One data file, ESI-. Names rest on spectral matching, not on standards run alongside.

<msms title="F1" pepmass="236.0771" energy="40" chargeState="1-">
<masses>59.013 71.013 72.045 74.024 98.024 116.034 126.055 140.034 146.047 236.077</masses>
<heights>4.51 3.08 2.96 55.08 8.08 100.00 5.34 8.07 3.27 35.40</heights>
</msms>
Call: Ion C8H14NO7-, likely [M-H]- of C8H15NO7; structure open. Class: Carboxylic acids and derivatives. Confidence 0.99. tR 93 s.
Peaks:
236.077 C8H14NO7- precursor
140.034 C6H6NO3-
126.055 C6H8NO2-
116.034 C4H6NO3-
98.024 C4H4NO2-
74.024 C2H4NO2-
59.013 C2H3O2-
Ranked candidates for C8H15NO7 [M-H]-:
N-acetyl-glucosaminic acid, CC(=O)NC(C(=O)O)C(O)C(O)C(O)CO 0.37
NC(C(=O)O)C1OC(CO)C(O)C(O)C1O 0.07
O=C(O)CNC1OC(CO)C(O)C(O)C1O 0.07
something else 0.49

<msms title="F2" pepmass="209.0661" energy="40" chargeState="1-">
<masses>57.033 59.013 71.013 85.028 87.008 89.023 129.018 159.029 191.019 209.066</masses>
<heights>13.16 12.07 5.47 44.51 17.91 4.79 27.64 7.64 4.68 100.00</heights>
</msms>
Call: Ion C7H13O7-, likely [M-H]- of C7H14O7; structure open. Confidence 0.99. tR 92 s.
Peaks:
209.066 C7H13O7- precursor
159.029 C6H7O5-
129.018 C5H5O4-
89.023 C3H5O3-
87.008 C3H3O3-
85.028 C4H5O2-
71.013 C3H3O2-
59.013 C2H3O2-
57.033 C3H5O-
Ranked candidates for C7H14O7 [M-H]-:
2,4,5,6-tetrahydroxy-3-methoxyhexanoic acid, COC(C(O)C(=O)O)C(O)C(O)CO (in silico) 0.12
COC(CO)C(O)C(O)C(O)C(=O)O (in silico) 0.03
something else 0.85

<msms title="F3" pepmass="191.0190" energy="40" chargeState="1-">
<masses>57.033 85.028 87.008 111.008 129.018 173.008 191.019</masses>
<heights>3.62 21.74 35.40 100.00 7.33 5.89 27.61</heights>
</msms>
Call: Citric acid, C6H8O7, [M-H]-, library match (level 2). SMILES C(=O)(O)C(O)(CC(=O)O)CC(=O)O. Class: Organic acids and derivatives > Carboxylic acids and derivatives. tR 92 s.
Peaks:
191.019 C6H7O7- precursor
173.008 C6H5O6-
129.018 C5H5O4-
111.008 C5H3O3-
87.008 C3H3O3-
85.028 C4H5O2-
57.033 C3H5O-

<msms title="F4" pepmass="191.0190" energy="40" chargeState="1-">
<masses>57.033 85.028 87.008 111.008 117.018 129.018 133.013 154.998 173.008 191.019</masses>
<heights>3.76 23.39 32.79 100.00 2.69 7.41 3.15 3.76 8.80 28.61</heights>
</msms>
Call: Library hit: Citric acid; C6H8O7; [M-H]-; O=C(O)CC(O)(CC(=O)O)C(=O)O. (Organic acids and derivatives / Carboxylic acids and derivatives). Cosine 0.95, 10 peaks. tR 102 s.
Peaks:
191.019 C6H7O7- precursor
173.008 C6H5O6-
129.018 C5H5O4-
111.008 C5H3O3-
87.008 C3H3O3-
85.028 C4H5O2-
57.033 C3H5O-

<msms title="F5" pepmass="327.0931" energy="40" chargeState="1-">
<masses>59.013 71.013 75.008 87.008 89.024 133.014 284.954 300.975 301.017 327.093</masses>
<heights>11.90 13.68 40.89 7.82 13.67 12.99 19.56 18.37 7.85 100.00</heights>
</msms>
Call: Composition C11H19O11-; not identified further. Confidence 0.98. tR 97 s.
Peaks:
327.093 C11H19O11- precursor
133.014 C4H5O5-
89.024 C3H5O3-
87.008 C3H3O3-
75.008 C2H3O3-
71.013 C3H3O2-
59.013 C2H3O2-

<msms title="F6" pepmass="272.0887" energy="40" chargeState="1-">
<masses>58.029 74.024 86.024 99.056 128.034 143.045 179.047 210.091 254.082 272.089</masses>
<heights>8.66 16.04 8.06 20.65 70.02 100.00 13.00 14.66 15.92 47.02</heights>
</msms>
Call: Composition C10H14N3O6-; not identified further. Class: Carboxylic acids and derivatives. Confidence 1.00. tR 98 s.
Peaks:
272.089 C10H14N3O6- precursor
143.045 C5H7N2O3-
128.034 C5H6NO3-
99.056 C4H7N2O-
86.024 C3H4NO2-
74.024 C2H4NO2-
58.029 C2H4NO-

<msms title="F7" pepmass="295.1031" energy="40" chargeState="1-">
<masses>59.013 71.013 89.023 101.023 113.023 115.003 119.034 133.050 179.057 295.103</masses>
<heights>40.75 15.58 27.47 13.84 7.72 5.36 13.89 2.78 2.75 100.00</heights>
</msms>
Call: Ion C11H19O9-, likely [M-H]- of C11H20O9; structure open. Confidence 0.99. tR 94 s.
Peaks:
295.103 C11H19O9- precursor
133.050 C5H9O4-
119.034 C4H7O4-
115.003 C4H3O4-
113.023 C5H5O3-
101.023 C4H5O3-
89.023 C3H5O3-
71.013 C3H3O2-
59.013 C2H3O2-

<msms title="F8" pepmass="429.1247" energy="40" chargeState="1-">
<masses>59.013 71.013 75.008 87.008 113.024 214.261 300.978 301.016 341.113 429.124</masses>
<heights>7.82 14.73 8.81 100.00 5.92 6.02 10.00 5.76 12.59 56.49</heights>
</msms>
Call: Composition C15H25O14-; not identified further. Confidence 0.96. tR 95 s.
Peaks:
429.124 C15H25O14- precursor
113.024 C5H5O3-
87.008 C3H3O3-
75.008 C2H3O3-
71.013 C3H3O2-
59.013 C2H3O2-

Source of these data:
Sample origin: Triticum aestivum
MS platform: Thermo Q Exactive HF-X Orbitrap
Study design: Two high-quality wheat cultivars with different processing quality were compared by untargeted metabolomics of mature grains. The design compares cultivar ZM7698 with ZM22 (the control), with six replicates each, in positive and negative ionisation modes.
Sample: strain: Zhoumai 22; extract: 80% methanol; method: negative polarity, C18; material: grain; cultivar: ZM22
Title: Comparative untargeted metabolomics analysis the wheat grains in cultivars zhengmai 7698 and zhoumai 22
